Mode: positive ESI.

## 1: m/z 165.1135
msms = {59.061: (10, "C2H7N2+"), 66.034: (6, "C4H4N+"), 83.061: (44, "C4H7N2+"), 107.060: (98, "C6H7N2+"), 124.087: (52, "C6H10N3+"), 148.087: (100, "C8H10N3+"), 165.114: (67, "C8H13N4+ (precursor)")}
Interpretation: Composition C8H13N4+; not identified further. Elutes at 708 s.

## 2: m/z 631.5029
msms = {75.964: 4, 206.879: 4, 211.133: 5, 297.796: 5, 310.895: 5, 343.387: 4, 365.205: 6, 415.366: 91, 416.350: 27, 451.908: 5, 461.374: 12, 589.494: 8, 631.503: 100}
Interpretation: No confident match or formula. Elutes at 567 s.

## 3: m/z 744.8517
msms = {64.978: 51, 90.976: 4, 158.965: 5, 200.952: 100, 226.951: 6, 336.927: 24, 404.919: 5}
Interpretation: Unknown. Elutes at 712 s.

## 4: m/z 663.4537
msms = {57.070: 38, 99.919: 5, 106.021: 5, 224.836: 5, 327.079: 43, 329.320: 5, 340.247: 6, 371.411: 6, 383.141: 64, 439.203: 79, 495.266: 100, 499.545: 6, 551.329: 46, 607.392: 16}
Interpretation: Unknown. Elutes at 634 s.

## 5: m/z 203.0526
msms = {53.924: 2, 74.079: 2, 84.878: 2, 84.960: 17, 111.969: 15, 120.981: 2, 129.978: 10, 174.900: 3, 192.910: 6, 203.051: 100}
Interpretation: Unassigned. Elutes at 726 s.

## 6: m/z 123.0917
msms = {72.938: 1, 82.065: (2, "C5H8N+"), 123.092: (100, "C7H11N2+ (precursor)")}
Interpretation: Composition C7H11N2+; not identified further. Elutes at 707 s.

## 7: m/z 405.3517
msms = {69.070: (8, "C5H9+"), 81.070: (6, "C6H9+"), 83.086: (6, "C6H11+"), 95.086: (18, "C7H11+"), 107.085: (8, "C8H11+"), 109.101: (13, "C8H13+"), 119.086: (8, "C9H11+"), 121.101: 11, 133.101: 7, 137.133: (7, "C10H17+"), 147.117: 9, 149.132: 6, 159.116: 9, 161.133: 8, 177.164: (7, "C13H21+"), 189.164: (32, "C14H21+"), 201.163: (7, "C15H21+"), 203.180: (7, "C15H23+"), 213.165: (10, "C16H21+"), 239.178: 8, 267.212: 6, 405.352: (100, "C30H45+ (precursor)")}
Interpretation: Composition C30H45+; not identified further. Elutes at 586 s.

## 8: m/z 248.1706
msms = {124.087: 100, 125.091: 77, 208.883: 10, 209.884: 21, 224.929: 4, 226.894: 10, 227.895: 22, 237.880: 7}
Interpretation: No confident match or formula. Elutes at 717 s.

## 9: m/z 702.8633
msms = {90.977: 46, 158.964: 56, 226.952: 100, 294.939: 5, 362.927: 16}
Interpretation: No confident match or formula. Elutes at 711 s.

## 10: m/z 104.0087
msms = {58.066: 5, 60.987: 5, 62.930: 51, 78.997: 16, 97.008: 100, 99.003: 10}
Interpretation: No confident match or formula. Elutes at 724 s.

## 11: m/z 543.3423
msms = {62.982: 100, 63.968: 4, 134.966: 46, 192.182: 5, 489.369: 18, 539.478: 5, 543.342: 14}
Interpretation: Unknown. Elutes at 595 s.

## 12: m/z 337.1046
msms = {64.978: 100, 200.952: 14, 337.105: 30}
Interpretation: No annotation. Elutes at 715 s.

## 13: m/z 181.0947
msms = {96.078: (13, "C4H11NNa+"), 108.005: (16, "C3H3NNaO2+"), 116.972: 11, 181.095: (100, "C7H14N2NaO2+ (precursor)")}
Interpretation: C7H14N2NaO2+; most likely C7H14N2O2 as [M+Na]+. No structure assigned. Elutes at 678 s.
Chance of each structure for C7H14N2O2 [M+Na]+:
N-(diethylcarbamoyl)acetamide, CCN(CC)C(=O)NC(C)=O (0.25)
other (0.75)

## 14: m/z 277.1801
msms = {81.070: (18, "C6H9+"), 95.086: (21, "C7H11+"), 105.070: (12, "C8H9+"), 109.065: (21, "C7H9O+"), 109.101: (15, "C8H13+"), 119.086: (22, "C9H11+"), 123.080: (29, "C8H11O+"), 133.101: 28, 135.117: 10, 145.101: 28, 147.080: (11, "C10H11O+"), 147.117: 17, 157.101: 22, 159.117: 47, 161.096: (47, "C11H13O+"), 171.117: 11, 173.132: 13, 175.112: (40, "C12H15O+"), 189.164: (17, "C14H21+"), 199.148: (81, "C15H19+"), 217.159: (100, "C15H21O+"), 277.180: (53, "C17H25O3+ (precursor)")}
Interpretation: Composition C17H25O3+; not identified further. Elutes at 563 s.

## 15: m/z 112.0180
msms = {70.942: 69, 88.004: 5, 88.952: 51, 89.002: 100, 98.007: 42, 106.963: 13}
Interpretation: Not annotated. Elutes at 717 s.

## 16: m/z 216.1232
msms = {70.065: (6, "C4H8N+"), 71.050: (7, "C4H7O+"), 72.966: 3, 78.978: 2, 81.033: (2, "C5H5O+"), 111.044: (3, "C6H7O2+"), 122.832: 3, 126.091: (37, "C7H12NO+"), 129.055: (3, "C6H9O3+"), 157.027: 6, 174.971: 3, 198.113: (58, "C10H16NO3+"), 216.123: (100, "C10H18NO4+ (precursor)")}
Interpretation: Composition C10H18NO4+; not identified further. Elutes at 735 s.

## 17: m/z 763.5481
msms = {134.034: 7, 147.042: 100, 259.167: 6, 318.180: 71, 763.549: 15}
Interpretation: Not annotated. Elutes at 588 s.

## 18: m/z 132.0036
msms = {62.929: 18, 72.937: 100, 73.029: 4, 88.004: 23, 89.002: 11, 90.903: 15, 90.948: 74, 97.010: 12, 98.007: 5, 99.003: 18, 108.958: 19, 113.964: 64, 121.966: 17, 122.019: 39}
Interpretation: Not annotated. Elutes at 726 s.

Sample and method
Source given for the study: environmental samples
Mass spectrometer: Q Exactive
Preparation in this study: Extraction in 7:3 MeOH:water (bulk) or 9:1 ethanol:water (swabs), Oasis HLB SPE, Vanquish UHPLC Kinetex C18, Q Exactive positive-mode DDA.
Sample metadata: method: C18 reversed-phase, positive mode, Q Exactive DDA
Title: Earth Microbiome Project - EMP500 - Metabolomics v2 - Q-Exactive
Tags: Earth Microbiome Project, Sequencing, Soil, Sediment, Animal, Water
